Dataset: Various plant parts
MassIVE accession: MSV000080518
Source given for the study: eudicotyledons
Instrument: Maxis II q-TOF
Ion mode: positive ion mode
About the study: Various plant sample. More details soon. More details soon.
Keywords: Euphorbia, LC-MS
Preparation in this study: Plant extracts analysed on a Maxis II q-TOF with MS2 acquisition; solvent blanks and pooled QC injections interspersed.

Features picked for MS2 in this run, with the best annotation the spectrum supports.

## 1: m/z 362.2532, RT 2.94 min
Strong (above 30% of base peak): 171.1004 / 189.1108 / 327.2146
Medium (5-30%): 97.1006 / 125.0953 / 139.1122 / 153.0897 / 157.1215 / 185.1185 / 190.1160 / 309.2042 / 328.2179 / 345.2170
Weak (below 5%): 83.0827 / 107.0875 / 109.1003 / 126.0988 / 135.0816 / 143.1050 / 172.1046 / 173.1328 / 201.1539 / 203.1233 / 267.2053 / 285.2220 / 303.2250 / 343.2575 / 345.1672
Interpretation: Likely formula C18H32O6 ([M+NH4]+, ion C18H36NO6+). Likely class: Fatty Acyls. Estimated probability 0.99.
Fragment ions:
97.1006: C7H13+
125.0953: C8H13O+
139.1122: C9H15O+
143.1050: C8H15O2+
153.0897: C9H13O2+
157.1215: C9H17O2+
171.1004: C9H15O3+ (loss of C9H21NO3)
185.1185: C10H17O3+ (loss of C8H19NO3)
189.1108: C9H17O4+ (loss of C9H19NO2)
309.2042: C18H29O4+ (loss of 2 H2O + NH3)
327.2146: C18H31O5+ (loss of H2O + NH3)

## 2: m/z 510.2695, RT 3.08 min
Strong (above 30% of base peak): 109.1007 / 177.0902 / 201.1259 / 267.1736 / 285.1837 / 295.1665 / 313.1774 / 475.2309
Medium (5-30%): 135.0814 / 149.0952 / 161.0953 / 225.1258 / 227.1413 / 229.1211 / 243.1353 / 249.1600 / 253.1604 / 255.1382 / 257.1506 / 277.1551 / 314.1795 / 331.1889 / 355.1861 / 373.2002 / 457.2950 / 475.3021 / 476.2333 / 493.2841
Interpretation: Ion formula C26H40NO9+; adduct and structure open. Likely class: Prenol lipids. Estimated probability 0.99.
Fragment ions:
109.1007: C8H13+
135.0814: C9H11O+
149.0952: C10H13O+
161.0953: C11H13O+
177.0902: C11H13O2+
201.1259: C14H17O+
225.1258: C16H17O+
227.1413: C16H19O+
229.1211: C15H17O2+
243.1353: C16H19O2+
253.1604: C18H21O+
255.1382: C17H19O2+
257.1506: C17H21O2+
267.1736: C19H23O+
277.1551: C20H21O+
285.1837: C19H25O2+
313.1774: C20H25O3+ (loss of C6H15NO6)
331.1889: C20H27O4+ (loss of C6H13NO5)
373.2002: C22H29O5+ (loss of C4H11NO4)
475.2309: C26H35O8+ (loss of H2O + NH3)

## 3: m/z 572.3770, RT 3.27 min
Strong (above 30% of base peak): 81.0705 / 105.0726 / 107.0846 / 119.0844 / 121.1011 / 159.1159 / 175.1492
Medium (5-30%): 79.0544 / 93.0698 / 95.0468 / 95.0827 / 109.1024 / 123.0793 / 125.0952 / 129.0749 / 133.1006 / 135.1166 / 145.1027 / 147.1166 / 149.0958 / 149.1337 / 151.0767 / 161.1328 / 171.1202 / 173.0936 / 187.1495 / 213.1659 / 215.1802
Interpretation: Likely formula C30H50O9 ([M+NH4]+, ion C30H54NO9+). Estimated probability 0.84.
Fragment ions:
79.0544: C6H7+
81.0705: C6H9+
93.0698: C7H9+
107.0846: C8H11+
109.1024: C8H13+
119.0844: C9H11+
123.0793: C8H11O+
125.0952: C8H13O+
133.1006: C10H13+
145.1027: C11H13+
147.1166: C11H15+
149.0958: C10H13O+
151.0767: C9H11O2+
159.1159: C12H15+
175.1492: C13H19+
187.1495: C14H19+
213.1659: C16H21+
215.1802: C16H23+

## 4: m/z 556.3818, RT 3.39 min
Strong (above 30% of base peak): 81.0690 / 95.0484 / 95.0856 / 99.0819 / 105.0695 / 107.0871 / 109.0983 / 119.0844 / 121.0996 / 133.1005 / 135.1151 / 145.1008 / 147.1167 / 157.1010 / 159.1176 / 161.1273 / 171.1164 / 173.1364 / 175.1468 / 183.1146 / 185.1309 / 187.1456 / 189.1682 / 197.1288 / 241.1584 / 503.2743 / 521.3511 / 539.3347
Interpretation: Ion formula C30H54NO8+; adduct and structure open. Likely class: Prenol lipids. Estimated probability 0.99.
Fragment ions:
81.0690: C6H9+
95.0484: C6H7O+
95.0856: C7H11+
99.0819: C6H11O+
105.0695: C8H9+
107.0871: C8H11+
119.0844: C9H11+
133.1005: C10H13+
145.1008: C11H13+
147.1167: C11H15+
157.1010: C12H13+
159.1176: C12H15+
171.1164: C13H15+
175.1468: C13H19+
183.1146: C14H15+
185.1309: C14H17+
187.1456: C14H19+
241.1584: C17H21O+
521.3511: C30H49O7+ (loss of H2O + NH3)

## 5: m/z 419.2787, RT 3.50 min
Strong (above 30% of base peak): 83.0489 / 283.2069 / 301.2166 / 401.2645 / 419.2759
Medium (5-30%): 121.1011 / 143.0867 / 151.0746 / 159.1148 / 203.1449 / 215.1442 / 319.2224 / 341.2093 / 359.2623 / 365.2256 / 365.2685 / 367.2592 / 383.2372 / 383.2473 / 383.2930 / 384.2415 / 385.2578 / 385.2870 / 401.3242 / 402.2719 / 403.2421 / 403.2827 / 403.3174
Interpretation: Ion formula C25H39O5+; adduct and structure open. Estimated probability 0.93.
Fragment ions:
83.0489: C5H7O+
143.0867: C11H11+
151.0746: C9H11O2+
159.1148: C12H15+
203.1449: C14H19O+
215.1442: C15H19O+
283.2069: C20H27O+ (loss of C5H12O4)
301.2166: C20H29O2+ (loss of C5H10O3)
319.2224: C20H31O3+ (loss of C5H8O2)
341.2093: C22H29O3+ (loss of C3H10O2)
365.2685: C22H37O4+ (loss of C3H2O)
401.2645: C25H37O4+ (loss of H2O)
419.2759: precursor
